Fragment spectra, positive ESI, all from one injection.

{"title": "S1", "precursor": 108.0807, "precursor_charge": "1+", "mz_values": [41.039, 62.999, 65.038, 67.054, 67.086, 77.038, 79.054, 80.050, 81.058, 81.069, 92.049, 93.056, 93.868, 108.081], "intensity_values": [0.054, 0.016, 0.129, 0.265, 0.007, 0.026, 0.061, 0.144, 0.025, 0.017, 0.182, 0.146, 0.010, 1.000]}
Level 2: 2,6-Dimethylpyridine | C7H9N | [M+H]+ | Cc1cccc(C)n1 Alternative with the same formula: 3,5-Dimethylpyridine (Cc1cncc(C)c1). Retention time: 79.1 min.
Annotated peaks: 108.081 C7H10N+ precursor | 93.056 C6H7N+• | 92.049 C6H6N+ (CH4 lost) | 80.050 C5H6N+ (C2H4 lost) | 79.054 C6H7+ (CH3N lost) | 67.054 C5H7+ (C2H3N lost) | 65.038 C5H5+ (C2H5N lost)

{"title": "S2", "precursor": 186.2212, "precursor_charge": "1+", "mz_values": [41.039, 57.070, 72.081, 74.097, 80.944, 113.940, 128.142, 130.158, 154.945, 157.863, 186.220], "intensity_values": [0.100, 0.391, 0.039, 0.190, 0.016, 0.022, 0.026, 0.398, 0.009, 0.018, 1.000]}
The ion is C12H28N+. Retention time: 79.2 min.
Annotated peaks: 186.220 C12H28N+ precursor | 130.158 C8H20N+ (C4H8 lost) | 128.142 C8H18N+ (C4H10 lost) | 74.097 C4H12N+ | 72.081 C4H10N+ | 57.070 C4H9+ | 41.039 C3H5+

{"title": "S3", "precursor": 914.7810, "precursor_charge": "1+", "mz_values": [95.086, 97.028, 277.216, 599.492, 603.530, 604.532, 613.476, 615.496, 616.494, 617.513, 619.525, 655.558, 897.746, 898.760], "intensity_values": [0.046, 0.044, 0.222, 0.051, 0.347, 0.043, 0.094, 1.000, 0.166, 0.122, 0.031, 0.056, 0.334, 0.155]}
Tentative: TG 54:5;O (C57H100O7, [M+NH4]+). Retention time: 79.2 min.
Annotated peaks: 617.513 C39H69O5+ | 616.494 C38H66NO5+ | 615.496 C39H67O5+ | 277.216 C18H29O2+

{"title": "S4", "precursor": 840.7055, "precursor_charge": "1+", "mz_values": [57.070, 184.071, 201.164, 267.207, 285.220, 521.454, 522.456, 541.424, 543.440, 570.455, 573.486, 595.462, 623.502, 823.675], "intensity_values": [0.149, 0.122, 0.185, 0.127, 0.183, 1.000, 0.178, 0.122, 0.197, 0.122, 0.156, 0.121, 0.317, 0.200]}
Lipid: TG 50:6 (C53H90O6, [M+NH4]+). Retention time: 79.2 min.
Annotated peaks: 823.675 C53H91O6+ (NH3 lost) | 623.502 C41H67O4+ | 573.486 C37H65O4+ | 543.440 C35H59O4+ | 541.424 C35H57O4+ | 521.454 C33H61O4+ | 285.220 C20H29O+ | 201.164 C15H21+ | 57.070 C4H9+

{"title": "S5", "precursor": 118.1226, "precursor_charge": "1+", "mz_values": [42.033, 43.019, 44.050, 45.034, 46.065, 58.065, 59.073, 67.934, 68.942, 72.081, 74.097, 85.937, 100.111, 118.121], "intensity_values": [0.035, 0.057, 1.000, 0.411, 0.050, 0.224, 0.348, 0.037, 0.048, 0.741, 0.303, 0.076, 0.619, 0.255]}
Level 2: N,N-Diethylethanolamine | C6H15NO | [M+H]+ | CCN(CC)CCO. Retention time: 79.3 min.
Annotated peaks: 118.121 C6H16NO+ precursor | 100.111 C6H14N+ (H2O lost) | 74.097 C4H12N+ (C2H4O lost) | 72.081 C4H10N+ (C2H6O lost) | 58.065 C3H8N+ (C3H8O lost) | 46.065 C2H8N+ (C4H8O lost) | 45.034 C2H5O+ (C4H11N lost) | 44.050 C2H6N+ (C4H10O lost)

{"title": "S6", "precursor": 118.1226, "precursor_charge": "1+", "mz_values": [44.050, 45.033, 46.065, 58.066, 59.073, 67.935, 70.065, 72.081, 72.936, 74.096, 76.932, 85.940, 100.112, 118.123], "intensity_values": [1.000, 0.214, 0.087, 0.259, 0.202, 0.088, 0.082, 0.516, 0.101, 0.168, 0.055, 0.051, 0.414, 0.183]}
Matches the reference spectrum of N,N-Diethylethanolamine. Formula C6H15NO, ion [M+H]+, structure CCN(CC)CCO. Retention time: 79.3 min.
Annotated peaks: 118.123 C6H16NO+ precursor | 100.112 C6H14N+ (H2O lost) | 74.096 C4H12N+ (C2H4O lost) | 72.081 C4H10N+ (C2H6O lost) | 70.065 C4H8N+ (C2H8O lost) | 58.066 C3H8N+ (C3H8O lost) | 46.065 C2H8N+ (C4H8O lost) | 45.033 C2H5O+ (C4H11N lost) | 44.050 C2H6N+ (C4H10O lost)

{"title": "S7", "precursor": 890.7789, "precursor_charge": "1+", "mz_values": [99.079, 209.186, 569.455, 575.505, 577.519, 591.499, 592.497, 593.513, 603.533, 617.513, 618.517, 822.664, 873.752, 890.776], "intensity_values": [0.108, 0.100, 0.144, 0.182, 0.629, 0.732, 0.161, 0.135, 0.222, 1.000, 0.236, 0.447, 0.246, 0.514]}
Likely formula C55H100O7 ([M+NH4]+, ion C55H104NO7+). Retention time: 79.5 min.
Annotated peaks: 890.776 C55H104NO7+ precursor | 873.752 C55H101O7+ (NH3 lost) | 617.513 C39H69O5+ | 603.533 C39H71O4+ | 593.513 C37H69O5+ | 591.499 C37H67O5+ | 577.519 C37H69O4+

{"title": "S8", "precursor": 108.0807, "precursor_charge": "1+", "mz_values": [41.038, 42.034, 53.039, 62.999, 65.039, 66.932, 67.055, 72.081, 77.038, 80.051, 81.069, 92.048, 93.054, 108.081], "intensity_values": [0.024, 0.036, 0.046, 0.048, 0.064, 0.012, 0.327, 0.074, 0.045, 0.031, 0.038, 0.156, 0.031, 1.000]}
The ion is C7H10N+. Class: Pyridines and derivatives. Retention time: 79.7 min.
Annotated peaks: 108.081 C7H10N+ precursor | 81.069 C6H9+ (HCN lost) | 77.038 C6H5+ (CH5N lost) | 67.055 C5H7+ (C2H3N lost) | 53.039 C4H5+ (C3H5N lost) | 42.034 C2H4N+ (C5H6 lost) | 41.038 C3H5+ (C4H5N lost)

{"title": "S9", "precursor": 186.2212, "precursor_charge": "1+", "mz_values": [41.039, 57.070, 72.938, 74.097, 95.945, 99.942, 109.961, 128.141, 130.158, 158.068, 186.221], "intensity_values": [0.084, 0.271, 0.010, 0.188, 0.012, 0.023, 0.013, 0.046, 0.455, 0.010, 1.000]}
The ion is C12H28N+. Retention time: 79.7 min.
Annotated peaks: 186.221 C12H28N+ precursor | 130.158 C8H20N+ (C4H8 lost) | 74.097 C4H12N+ | 57.070 C4H9+ | 41.039 C3H5+

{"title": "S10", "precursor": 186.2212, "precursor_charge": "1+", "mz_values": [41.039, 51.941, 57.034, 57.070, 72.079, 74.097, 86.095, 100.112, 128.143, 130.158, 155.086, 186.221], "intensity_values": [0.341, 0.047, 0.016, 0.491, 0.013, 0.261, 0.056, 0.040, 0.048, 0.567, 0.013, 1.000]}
The ion is C12H28N+. Retention time: 79.7 min.
Annotated peaks: 186.221 C12H28N+ precursor | 130.158 C8H20N+ (C4H8 lost) | 128.143 C8H18N+ (C4H10 lost) | 100.112 C6H14N+ (C6H14 lost) | 74.097 C4H12N+ | 57.070 C4H9+ | 41.039 C3H5+

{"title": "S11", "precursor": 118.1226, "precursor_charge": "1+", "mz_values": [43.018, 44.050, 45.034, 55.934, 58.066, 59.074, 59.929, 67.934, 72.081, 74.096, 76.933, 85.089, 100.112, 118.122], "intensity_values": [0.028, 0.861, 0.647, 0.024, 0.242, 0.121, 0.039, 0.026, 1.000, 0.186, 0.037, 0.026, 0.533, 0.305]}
[M+H]+, C6H15NO, CCN(CC)CCO, N,N-Diethylethanolamine [level 2]. Retention time: 79.9 min.
Annotated peaks: 118.122 C6H16NO+ precursor | 100.112 C6H14N+ (H2O lost) | 74.096 C4H12N+ (C2H4O lost) | 72.081 C4H10N+ (C2H6O lost) | 58.066 C3H8N+ (C3H8O lost) | 45.034 C2H5O+ (C4H11N lost) | 44.050 C2H6N+ (C4H10O lost)

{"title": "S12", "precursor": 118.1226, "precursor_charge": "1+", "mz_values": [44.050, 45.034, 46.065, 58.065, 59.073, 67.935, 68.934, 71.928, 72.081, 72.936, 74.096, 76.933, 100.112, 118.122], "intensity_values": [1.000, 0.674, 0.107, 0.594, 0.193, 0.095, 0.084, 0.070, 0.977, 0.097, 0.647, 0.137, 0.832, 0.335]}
[M+H]+, C6H15NO, CCN(CC)CCO, N,N-Diethylethanolamine [level 2]. Retention time: 79.9 min.
Annotated peaks: 118.122 C6H16NO+ precursor | 100.112 C6H14N+ (H2O lost) | 74.096 C4H12N+ (C2H4O lost) | 72.081 C4H10N+ (C2H6O lost) | 58.065 C3H8N+ (C3H8O lost) | 46.065 C2H8N+ (C4H8O lost) | 45.034 C2H5O+ (C4H11N lost) | 44.050 C2H6N+ (C4H10O lost)

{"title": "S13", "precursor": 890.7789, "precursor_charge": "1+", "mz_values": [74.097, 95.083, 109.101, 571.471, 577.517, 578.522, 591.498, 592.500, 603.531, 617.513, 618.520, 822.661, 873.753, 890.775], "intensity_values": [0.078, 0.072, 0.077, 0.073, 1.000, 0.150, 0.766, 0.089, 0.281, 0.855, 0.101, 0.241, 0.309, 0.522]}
The ion is C55H104NO7+. Retention time: 80.1 min.
Annotated peaks: 890.775 C55H104NO7+ precursor | 873.753 C55H101O7+ (NH3 lost) | 618.520 C39H70O5+• | 617.513 C39H69O5+ | 603.531 C39H71O4+ | 591.498 C37H67O5+ | 577.517 C37H69O4+ | 109.101 C8H13+

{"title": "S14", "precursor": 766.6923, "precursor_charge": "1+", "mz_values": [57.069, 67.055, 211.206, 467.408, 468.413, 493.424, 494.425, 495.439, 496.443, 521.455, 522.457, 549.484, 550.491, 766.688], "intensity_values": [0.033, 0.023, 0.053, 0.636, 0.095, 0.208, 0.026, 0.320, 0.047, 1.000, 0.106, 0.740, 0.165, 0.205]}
Lipid: TG 44:1 (C47H88O6, [M+NH4]+). Retention time: 80.1 min.
Annotated peaks: 766.688 C47H92NO6+ precursor | 549.484 C35H65O4+ | 521.455 C33H61O4+ | 495.439 C31H59O4+ | 493.424 C31H57O4+ | 467.408 C29H55O4+ | 211.206 C14H27O+

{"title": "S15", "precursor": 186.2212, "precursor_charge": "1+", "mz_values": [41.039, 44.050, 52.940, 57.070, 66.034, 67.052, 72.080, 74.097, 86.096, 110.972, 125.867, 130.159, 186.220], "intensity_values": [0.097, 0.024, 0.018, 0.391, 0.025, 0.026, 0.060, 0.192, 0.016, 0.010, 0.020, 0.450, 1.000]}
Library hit: Tributylamine; C12H27N; [M+H]+; CCCCN(CCCC)CCCC. Retention time: 80.3 min.
Annotated peaks: 186.220 C12H28N+ precursor | 130.159 C8H20N+ (C4H8 lost) | 86.096 C5H12N+ | 74.097 C4H12N+ | 72.080 C4H10N+ | 57.070 C4H9+

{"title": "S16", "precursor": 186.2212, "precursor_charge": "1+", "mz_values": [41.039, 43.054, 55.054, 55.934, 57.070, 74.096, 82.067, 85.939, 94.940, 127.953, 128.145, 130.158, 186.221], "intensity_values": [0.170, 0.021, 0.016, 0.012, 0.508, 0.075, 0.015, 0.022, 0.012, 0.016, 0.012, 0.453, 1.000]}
The ion is C12H28N+. Retention time: 80.3 min.
Annotated peaks: 186.221 C12H28N+ precursor | 130.158 C8H20N+ (C4H8 lost) | 74.096 C4H12N+ | 57.070 C4H9+ | 43.054 C3H7+ | 41.039 C3H5+

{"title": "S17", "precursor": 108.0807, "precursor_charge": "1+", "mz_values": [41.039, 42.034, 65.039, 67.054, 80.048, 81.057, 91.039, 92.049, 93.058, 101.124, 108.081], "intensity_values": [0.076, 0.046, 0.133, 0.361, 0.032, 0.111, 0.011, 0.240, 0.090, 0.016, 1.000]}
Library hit: 2,6-Dimethylpyridine; C7H9N; [M+H]+; Cc1cccc(C)n1. Retention time: 80.3 min.
Annotated peaks: 108.081 C7H10N+ precursor | 92.049 C6H6N+ (CH4 lost) | 80.048 C5H6N+ (C2H4 lost) | 67.054 C5H7+ (C2H3N lost) | 65.039 C5H5+ (C2H5N lost) | 42.034 C2H4N+ (C5H6 lost) | 41.039 C3H5+ (C4H5N lost)

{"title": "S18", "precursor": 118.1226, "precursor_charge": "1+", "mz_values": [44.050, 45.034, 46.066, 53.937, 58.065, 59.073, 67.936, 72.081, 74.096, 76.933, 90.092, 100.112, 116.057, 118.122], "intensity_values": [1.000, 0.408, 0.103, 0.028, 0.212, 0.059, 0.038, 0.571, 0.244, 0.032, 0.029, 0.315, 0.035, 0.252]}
Putatively N,N-Diethylethanolamine (C6H15NO, [M+H]+): CCN(CC)CCO. Retention time: 80.4 min.
Annotated peaks: 118.122 C6H16NO+ precursor | 100.112 C6H14N+ (H2O lost) | 74.096 C4H12N+ (C2H4O lost) | 72.081 C4H10N+ (C2H6O lost) | 58.065 C3H8N+ (C3H8O lost) | 46.066 C2H8N+ (C4H8O lost) | 45.034 C2H5O+ (C4H11N lost) | 44.050 C2H6N+ (C4H10O lost)

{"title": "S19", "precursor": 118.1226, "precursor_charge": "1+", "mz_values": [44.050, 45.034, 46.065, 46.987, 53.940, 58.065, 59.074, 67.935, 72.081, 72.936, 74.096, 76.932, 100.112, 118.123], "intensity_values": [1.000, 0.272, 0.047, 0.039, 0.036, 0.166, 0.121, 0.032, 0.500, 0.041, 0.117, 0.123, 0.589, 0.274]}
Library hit: N,N-Diethylethanolamine; C6H15NO; [M+H]+; CCN(CC)CCO. Retention time: 80.4 min.
Annotated peaks: 118.123 C6H16NO+ precursor | 100.112 C6H14N+ (H2O lost) | 74.096 C4H12N+ (C2H4O lost) | 72.081 C4H10N+ (C2H6O lost) | 58.065 C3H8N+ (C3H8O lost) | 46.065 C2H8N+ (C4H8O lost) | 45.034 C2H5O+ (C4H11N lost) | 44.050 C2H6N+ (C4H10O lost)

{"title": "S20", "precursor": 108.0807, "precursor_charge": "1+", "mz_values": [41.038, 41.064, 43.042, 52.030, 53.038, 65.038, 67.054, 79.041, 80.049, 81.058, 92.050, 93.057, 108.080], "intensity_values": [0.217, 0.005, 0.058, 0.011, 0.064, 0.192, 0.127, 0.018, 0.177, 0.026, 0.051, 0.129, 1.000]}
Formula C7H9N, ion [M+H]+. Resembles 2,6-Dimethylpyridine (Cc1cccc(C)n1) but not peak for peak; possibly an isomer. Retention time: 80.5 min.
Annotated peaks: 108.080 C7H10N+ precursor | 93.057 C6H7N+• | 92.050 C6H6N+ (CH4 lost) | 80.049 C5H6N+ (C2H4 lost) | 67.054 C5H7+ (C2H3N lost) | 65.038 C5H5+ (C2H5N lost) | 41.038 C3H5+ (C4H5N lost)

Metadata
Sample origin: Homo sapiens
Acquired on: 6545 Q-TOF LC/MS
Data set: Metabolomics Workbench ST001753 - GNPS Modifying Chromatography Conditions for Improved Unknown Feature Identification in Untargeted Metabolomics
Tags: GNPS
MassIVE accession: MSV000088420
